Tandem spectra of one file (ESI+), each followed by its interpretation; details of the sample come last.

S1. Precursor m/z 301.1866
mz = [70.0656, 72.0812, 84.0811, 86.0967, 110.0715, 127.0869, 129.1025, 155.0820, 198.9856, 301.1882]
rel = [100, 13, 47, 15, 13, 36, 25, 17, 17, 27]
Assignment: Ion C13H25N4O4+, likely [M+H]+ of C13H24N4O4; structure open. Estimated probability 0.90. Eluted at 0.3 min.
Structure candidates for C13H24N4O4 [M+H]+, most likely first: 53% glycylprolyllysine, NCCCCC(NC(=O)C1CCCN1C(=O)CN)C(=O)O; 47% other
Peaks: 301.1882 C13H25N4O4+ (precursor); 155.0820 C7H11N2O2+ (C6H14N2O2 lost); 127.0869 C6H11N2O+ (C7H14N2O3 lost); 110.0715 C5H8N3+ (C8H17NO4 lost); 86.0967 C5H12N+; 84.0811 C5H10N+; 72.0812 C4H10N+; 70.0656 C4H8N+

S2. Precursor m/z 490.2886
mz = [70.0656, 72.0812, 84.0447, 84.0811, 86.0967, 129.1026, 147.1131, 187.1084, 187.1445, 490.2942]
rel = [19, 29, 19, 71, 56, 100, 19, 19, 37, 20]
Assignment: Ion C21H40N5O8+, likely [M+H]+ of C21H39N5O8; structure open. Class: Polypeptides. Estimated probability 0.98. Eluted at 0.4 min.
Structure candidates for C21H39N5O8 [M+H]+, most likely first: 8% CC(C)CC(N)C(=O)NC(C(=O)NC(CCC(=O)O)C(=O)NC(CCCCN)C(=O)O)C(C)O (in silico); 5% CCC(C)C(N)C(=O)NC(C(=O)NC(CCC(=O)O)C(=O)NC(CCCCN)C(=O)O)C(C)O (in silico); 87% other
Peaks: 187.1445 C9H19N2O2+; 187.1084 C8H15N2O3+; 147.1131 C6H15N2O2+; 86.0967 C5H12N+; 84.0811 C5H10N+; 84.0447 C4H6NO+; 72.0812 C4H10N+; 70.0656 C4H8N+

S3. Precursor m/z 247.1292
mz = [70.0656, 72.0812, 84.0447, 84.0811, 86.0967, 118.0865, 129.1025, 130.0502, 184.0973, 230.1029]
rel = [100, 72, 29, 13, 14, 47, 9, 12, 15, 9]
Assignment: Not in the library, but it fragments like H-Pro-Val-OH (CC(C)C(NC(=O)C1CCCN1)C(=O)O) offset by +31.9898 = +O2. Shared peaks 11, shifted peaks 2. So [M+H]+ of C10H18N2O5. The link is tentative. Eluted at 0.4 min.
Peaks: 118.0865 C5H12NO2+ (C5H7NO3 lost); 86.0967 C5H12N+ (C5H7NO5 lost); 84.0811 C5H10N+ (C5H9NO5 lost); 84.0447 C4H6NO+ (C6H13NO4 lost); 72.0812 C4H10N+ (C6H9NO5 lost); 70.0656 C4H8N+ (C6H11NO5 lost)

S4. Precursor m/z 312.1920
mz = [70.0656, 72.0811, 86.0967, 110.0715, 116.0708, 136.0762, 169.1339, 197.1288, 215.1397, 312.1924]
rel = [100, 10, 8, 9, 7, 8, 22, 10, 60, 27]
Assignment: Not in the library, but it fragments like prolylprolyllysine (NCCCCC(NC(=O)C1CCCN1C(=O)C1CCCN1)C(=O)O) offset by -29.0265 = -CH3N. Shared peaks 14, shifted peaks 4. Formula C15H25N3O4, [M+H]+. Treat the relationship as a lead only. Eluted at 0.6 min.
Peaks: 312.1924 C15H26N3O4+ (precursor); 215.1397 C10H19N2O3+ (C5H7NO lost); 197.1288 C10H17N2O2+ (C5H9NO2 lost); 136.0762 C8H10NO+ (C7H16N2O3 lost); 116.0708 C5H10NO2+ (C10H16N2O2 lost); 110.0715 C5H8N3+; 86.0967 C5H12N+; 72.0811 C4H10N+; 70.0656 C4H8N+

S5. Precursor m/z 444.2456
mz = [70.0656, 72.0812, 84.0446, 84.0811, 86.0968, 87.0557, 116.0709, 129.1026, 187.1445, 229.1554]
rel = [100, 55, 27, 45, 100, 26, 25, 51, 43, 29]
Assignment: Ion C19H34N5O7+, likely [M+H]+ of C19H33N5O7; structure open. Estimated probability 0.94. Eluted at 1.1 min.
Peaks: 229.1554 C11H21N2O3+; 187.1445 C9H19N2O2+; 116.0709 C5H10NO2+; 87.0557 C3H7N2O+; 86.0968 C5H12N+; 84.0811 C5H10N+; 84.0446 C4H6NO+; 72.0812 C4H10N+; 70.0656 C4H8N+

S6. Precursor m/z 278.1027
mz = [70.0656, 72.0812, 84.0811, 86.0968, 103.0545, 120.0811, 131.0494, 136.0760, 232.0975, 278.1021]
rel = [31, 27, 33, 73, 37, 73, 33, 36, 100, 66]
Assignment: Ion formula C14H16NO5+; adduct and structure open. Estimated probability 0.99. Eluted at 1.3 min.
Peaks: 278.1021 C14H16NO5+ (precursor); 232.0975 C13H14NO3+ (CH2O2 lost); 136.0760 C8H10NO+ (C6H6O4 lost); 131.0494 C9H7O+ (C5H9NO4 lost); 120.0811 C8H10N+ (C6H6O5 lost); 103.0545 C8H7+ (C6H9NO5 lost); 84.0811 C5H10N+ (C9H6O5 lost); 72.0812 C4H10N+; 70.0656 C4H8N+

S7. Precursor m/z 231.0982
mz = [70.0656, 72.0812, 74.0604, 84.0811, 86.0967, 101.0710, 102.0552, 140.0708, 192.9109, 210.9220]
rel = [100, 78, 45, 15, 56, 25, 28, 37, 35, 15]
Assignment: Ion formula C9H15N2O5+; adduct and structure open. Estimated probability 0.99. Eluted at 1.3 min.
Peaks: 140.0708 C7H10NO2+ (C2H5NO3 lost); 102.0552 C4H8NO2+ (C5H7NO3 lost); 101.0710 C4H9N2O+ (C5H6O4 lost); 86.0967 C5H12N+ (C4H3NO5 lost); 84.0811 C5H10N+ (C4H5NO5 lost); 74.0604 C3H8NO+ (C6H7NO4 lost); 72.0812 C4H10N+ (C5H5NO5 lost); 70.0656 C4H8N+ (C5H7NO5 lost)

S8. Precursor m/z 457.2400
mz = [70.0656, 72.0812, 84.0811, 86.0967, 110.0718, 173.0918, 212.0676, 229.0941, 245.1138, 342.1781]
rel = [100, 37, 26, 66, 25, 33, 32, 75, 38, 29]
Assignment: Ion C19H33N6O7+, likely [M+H]+ of C19H32N6O7; structure open. Class: Polypeptides. Estimated probability 0.94. Eluted at 1.6 min.
Structure candidates for C19H32N6O7 [M+H]+, most likely first: 11% CC(C)CC(NC(=O)C(CC(N)=O)NC(=O)C(N)CC(N)=O)C(=O)N1CCCC1C(=O)O (in silico); 5% CCC(C)C(NC(=O)C(CC(N)=O)NC(=O)C(N)CC(N)=O)C(=O)N1CCCC1C(=O)O (in silico); 84% other
Peaks: 342.1781 C14H24N5O5+ (C5H9NO2 lost); 245.1138 C10H17N2O5+; 229.0941 C8H13N4O4+; 212.0676 C8H10N3O4+; 173.0918 C7H13N2O3+; 110.0718 C5H8N3+; 86.0967 C5H12N+; 84.0811 C5H10N+; 72.0812 C4H10N+; 70.0656 C4H8N+

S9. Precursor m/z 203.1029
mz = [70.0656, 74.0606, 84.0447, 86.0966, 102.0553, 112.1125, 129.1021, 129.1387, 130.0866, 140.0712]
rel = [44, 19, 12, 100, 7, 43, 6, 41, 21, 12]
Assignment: Ion formula C8H15N2O4+; adduct and structure open. Class: Carboxylic acids and derivatives. Estimated probability 0.99. Eluted at 1.6 min.
Peaks: 140.0712 C7H10NO2+ (CH5NO2 lost); 130.0866 C6H12NO2+ (C2H3NO2 lost); 112.1125 C7H14N+ (CHNO4 lost); 102.0553 C4H8NO2+ (C4H7NO2 lost); 86.0966 C5H12N+ (C3H3NO4 lost); 84.0447 C4H6NO+ (C4H9NO3 lost); 74.0606 C3H8NO+ (C5H7NO3 lost); 70.0656 C4H8N+ (C4H7NO4 lost)

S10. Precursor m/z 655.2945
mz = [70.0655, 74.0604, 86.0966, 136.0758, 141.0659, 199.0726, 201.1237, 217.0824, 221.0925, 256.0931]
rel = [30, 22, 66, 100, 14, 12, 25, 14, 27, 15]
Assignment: Ion C28H43N6O12+, likely [M+H]+ of C28H42N6O12; structure open. Class: Polypeptides. Estimated probability 0.91. Eluted at 2.1 min.
Peaks: 256.0931 C10H14N3O5+; 221.0925 C11H13N2O3+; 217.0824 C8H13N2O5+; 201.1237 C9H17N2O3+; 141.0659 C6H9N2O2+; 136.0758 C8H10NO+; 86.0966 C5H12N+; 74.0604 C3H8NO+; 70.0655 C4H8N+

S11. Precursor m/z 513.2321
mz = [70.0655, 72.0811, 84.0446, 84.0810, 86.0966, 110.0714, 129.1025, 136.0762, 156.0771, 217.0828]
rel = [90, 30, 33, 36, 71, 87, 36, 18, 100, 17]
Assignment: Ion formula C21H33N6O9+; adduct and structure open. Class: Polypeptides. Estimated probability 0.90. Eluted at 2.2 min.
Peaks: 156.0771 C6H10N3O2+; 136.0762 C8H10NO+; 110.0714 C5H8N3+; 86.0966 C5H12N+; 84.0810 C5H10N+; 84.0446 C4H6NO+; 72.0811 C4H10N+; 70.0655 C4H8N+

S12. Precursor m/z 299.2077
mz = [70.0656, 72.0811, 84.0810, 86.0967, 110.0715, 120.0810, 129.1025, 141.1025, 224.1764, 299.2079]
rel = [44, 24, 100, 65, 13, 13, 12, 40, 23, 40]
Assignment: Ion formula probably C14H27N4O3+. Estimated probability 0.65. Eluted at 2.4 min.
Peaks: 299.2079 C14H27N4O3+ (precursor); 224.1764 C12H22N3O+ (C2H5NO2 lost); 141.1025 C7H13N2O+ (C7H14N2O2 lost); 120.0810 C8H10N+ (C6H17N3O3 lost); 110.0715 C5H8N3+ (C9H19NO3 lost); 86.0967 C5H12N+; 84.0810 C5H10N+; 72.0811 C4H10N+; 70.0656 C4H8N+

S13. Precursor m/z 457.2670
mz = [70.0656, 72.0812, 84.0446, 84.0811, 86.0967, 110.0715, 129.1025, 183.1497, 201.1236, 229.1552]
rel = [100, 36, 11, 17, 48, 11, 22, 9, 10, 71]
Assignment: Ion formula C21H37N4O7+; adduct and structure open. Estimated probability 0.98. Eluted at 2.4 min.
Peaks: 229.1552 C11H21N2O3+; 201.1236 C9H17N2O3+; 183.1497 C10H19N2O+; 110.0715 C5H8N3+; 86.0967 C5H12N+; 84.0811 C5H10N+; 84.0446 C4H6NO+; 72.0812 C4H10N+; 70.0656 C4H8N+

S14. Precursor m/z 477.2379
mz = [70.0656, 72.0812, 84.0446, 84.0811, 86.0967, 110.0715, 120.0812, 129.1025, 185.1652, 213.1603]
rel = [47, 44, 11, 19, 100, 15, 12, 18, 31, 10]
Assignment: Ion C20H37N4O7S+, likely [M+H]+ of C20H36N4O7S; structure open. Estimated probability 0.99. Eluted at 2.4 min.
Peaks: 213.1603 C11H21N2O2+; 185.1652 C10H21N2O+; 120.0812 C8H10N+; 110.0715 C5H8N3+; 86.0967 C5H12N+; 84.0811 C5H10N+; 84.0446 C4H6NO+; 72.0812 C4H10N+; 70.0656 C4H8N+

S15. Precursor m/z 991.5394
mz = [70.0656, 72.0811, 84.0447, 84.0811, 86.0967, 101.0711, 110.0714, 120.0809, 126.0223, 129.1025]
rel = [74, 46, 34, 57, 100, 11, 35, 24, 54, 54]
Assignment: Ion formula C52H83N2O12S2+; adduct and structure open. Class: Steroids and steroid derivatives. Another ion of the same compound would help confirm this. Estimated probability 0.92. Eluted at 3.9 min.
Peaks: 126.0223 C2H8NO3S+; 120.0809 C8H10N+; 101.0711 C4H9N2O+; 86.0967 C5H12N+; 84.0811 C5H10N+; 84.0447 C4H6NO+; 72.0811 C4H10N+; 70.0656 C4H8N+

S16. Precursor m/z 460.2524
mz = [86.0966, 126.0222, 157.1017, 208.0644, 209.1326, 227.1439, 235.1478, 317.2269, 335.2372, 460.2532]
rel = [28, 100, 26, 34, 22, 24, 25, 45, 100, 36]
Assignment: Ion formula probably C26H38NO4S+. Estimated probability 0.53. Eluted at 4.0 min.
Peaks: 460.2532 C26H38NO4S+ (precursor); 335.2372 C24H31O+ (C2H7NO3S lost); 317.2269 C24H29+ (C2H9NO4S lost); 235.1478 C18H19+; 227.1439 C16H19O+; 209.1326 C16H17+; 208.0644 C7H14NO4S+; 157.1017 C12H13+; 126.0222 C2H8NO3S+; 86.0966 C5H12N+

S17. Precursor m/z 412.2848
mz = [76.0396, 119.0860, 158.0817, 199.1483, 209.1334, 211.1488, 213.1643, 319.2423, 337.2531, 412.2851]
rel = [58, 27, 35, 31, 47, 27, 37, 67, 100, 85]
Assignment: Level 3: related to the [M+H-2H2O]+ ion of glycodeoxycholic acid, CC(CCC(=O)NCC(=O)O)C1CCC2C3CCC4CC(O)CCC4(C)C3CC(O)C12C, with -H2 (-2.0157 Da). 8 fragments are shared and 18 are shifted. Ion formula C26H38NO3+. Treat the relationship as a lead only. Eluted at 4.5 min.
Peaks: 412.2851 C26H38NO3+ (precursor); 337.2531 C24H33O+ (C2H5NO2 lost); 319.2423 C24H31+ (C2H7NO3 lost); 213.1643 C16H21+ (C10H17NO3 lost); 211.1488 C16H19+; 209.1334 C16H17+; 199.1483 C15H19+; 158.0817 C7H12NO3+; 119.0860 C9H11+; 76.0396 C2H6NO2+

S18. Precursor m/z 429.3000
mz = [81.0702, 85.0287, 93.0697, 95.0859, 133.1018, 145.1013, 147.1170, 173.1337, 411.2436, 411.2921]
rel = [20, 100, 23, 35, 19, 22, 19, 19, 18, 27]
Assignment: Ion formula C27H41O4+; adduct and structure open. Estimated probability 0.98. Eluted at 4.9 min.
Structure candidates for C27H40O4 [M+H]+, most likely first: 19% C=C1CCC(O)CC1=CC=C1CCCC2(C)C1CCC2C(C)CC1CC(C)(O)C(=O)O1; 7% Neoruscogenin, C=C1CCC2(OC1)OC1CC3C4CC=C5CC(O)CC(O)C5(C)C4CCC3(C)C1C2C; 4% 3-Oxo-21, COC1OC(=O)CC1C1CCC2(C)C3=CCC4C(C)(C)C(=O)CCC4(C)C3CCC12C; 70% other
Peaks: 173.1337 C13H17+; 147.1170 C11H15+; 145.1013 C11H13+; 133.1018 C10H13+; 95.0859 C7H11+; 93.0697 C7H9+; 85.0287 C4H5O2+; 81.0702 C6H9+

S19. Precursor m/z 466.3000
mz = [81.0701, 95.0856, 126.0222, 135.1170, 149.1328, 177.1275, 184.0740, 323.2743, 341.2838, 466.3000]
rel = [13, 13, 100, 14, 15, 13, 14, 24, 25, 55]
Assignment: Ion formula C26H44NO4S+; adduct and structure open. Class: Steroids and steroid derivatives. Estimated probability 1.00. Eluted at 5.3 min.
Peaks: 466.3000 C26H44NO4S+ (precursor); 341.2838 C24H37O+ (C2H7NO3S lost); 323.2743 C24H35+ (C2H9NO4S lost); 184.0740 C9H12O4+•; 177.1275 C12H17O+; 149.1328 C11H17+; 135.1170 C10H15+; 126.0222 C2H8NO3S+; 95.0856 C7H11+; 81.0701 C6H9+

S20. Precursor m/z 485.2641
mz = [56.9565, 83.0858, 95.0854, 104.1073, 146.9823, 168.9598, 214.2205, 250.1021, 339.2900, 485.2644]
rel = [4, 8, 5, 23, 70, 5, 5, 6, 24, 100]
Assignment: Ion formula C23H43NaO7P+; adduct and structure open. Another ion of the same compound would help confirm this. Estimated probability 0.95. Eluted at 6.5 min.
Peaks: 485.2644 C23H43NaO7P+ (precursor); 339.2900 C21H39O3+ (C2H4NaO4P lost); 146.9823 C2H5NaO4P+; 95.0854 C7H11+; 83.0858 C6H11+

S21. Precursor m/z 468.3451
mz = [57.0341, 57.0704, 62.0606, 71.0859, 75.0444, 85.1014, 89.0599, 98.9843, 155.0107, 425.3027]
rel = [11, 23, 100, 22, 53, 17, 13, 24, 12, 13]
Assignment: Ion formula C23H51NO6P+; adduct and structure open. Class: Glycerophospholipids. May be an in-source fragment. Estimated probability 1.00. Eluted at 7.0 min.
Peaks: 425.3027 C21H46O6P+ (C2H5N lost); 155.0107 C3H8O5P+; 98.9843 H4O4P+; 85.1014 C6H13+; 75.0444 C3H7O2+; 71.0859 C5H11+; 62.0606 C2H8NO+; 57.0704 C4H9+; 57.0341 C3H5O+

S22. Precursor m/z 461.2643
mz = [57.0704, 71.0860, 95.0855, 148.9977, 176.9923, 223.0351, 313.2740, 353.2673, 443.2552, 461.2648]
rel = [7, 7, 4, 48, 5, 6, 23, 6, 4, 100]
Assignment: Ion C21H43NaO7P+, likely [M+Na]+ of C21H43O7P; structure open. Class: Glycerophospholipids. Estimated probability 0.94. Eluted at 7.4 min.
Structure candidates for C21H43O7P [M+Na]+, most likely first: 47% CCCCCCCCCCCCCCCC(=O)OCC(O)COP(=O)(O)OCC; 22% CCCCCCCCCCCCCCCC(=O)OCC(O)COP(=O)(OC)OC; 31% other
Peaks: 461.2648 C21H43NaO7P+ (precursor); 443.2552 C21H41NaO6P+ (H2O lost); 353.2673 C19H38NaO4+ (C2H5O3P lost); 313.2740 C19H37O3+ (C2H6NaO4P lost); 223.0351 C5H13NaO6P+; 176.9923 C3H7NaO5P+; 148.9977 C2H7NaO4P+; 95.0855 C7H11+; 71.0860 C5H11+; 57.0704 C4H9+

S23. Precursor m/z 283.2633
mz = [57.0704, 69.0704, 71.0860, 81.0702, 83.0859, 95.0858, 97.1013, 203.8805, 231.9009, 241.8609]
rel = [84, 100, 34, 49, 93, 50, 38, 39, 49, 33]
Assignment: Ion formula C18H35O2+; adduct and structure open. Estimated probability 1.00. Eluted at 8.4 min.
Structure candidates for C18H36O3 [M+H-H2O]+, most likely first: 27% 2-Hydroxyethyl palmitate, CCCCCCCCCCCCCCCC(=O)OCCO; 73% other
Peaks: 97.1013 C7H13+ (C11H22O2 lost); 95.0858 C7H11+ (C11H24O2 lost); 83.0859 C6H11+; 81.0702 C6H9+; 71.0860 C5H11+; 69.0704 C5H9+; 57.0704 C4H9+

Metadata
Source: Mus musculus
MS platform: Q Exactive
Method: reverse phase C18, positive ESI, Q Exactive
Extract: methanol-water (1:1)
Material: jejunum
Project: ABX 3D Mouse Plates 1-16
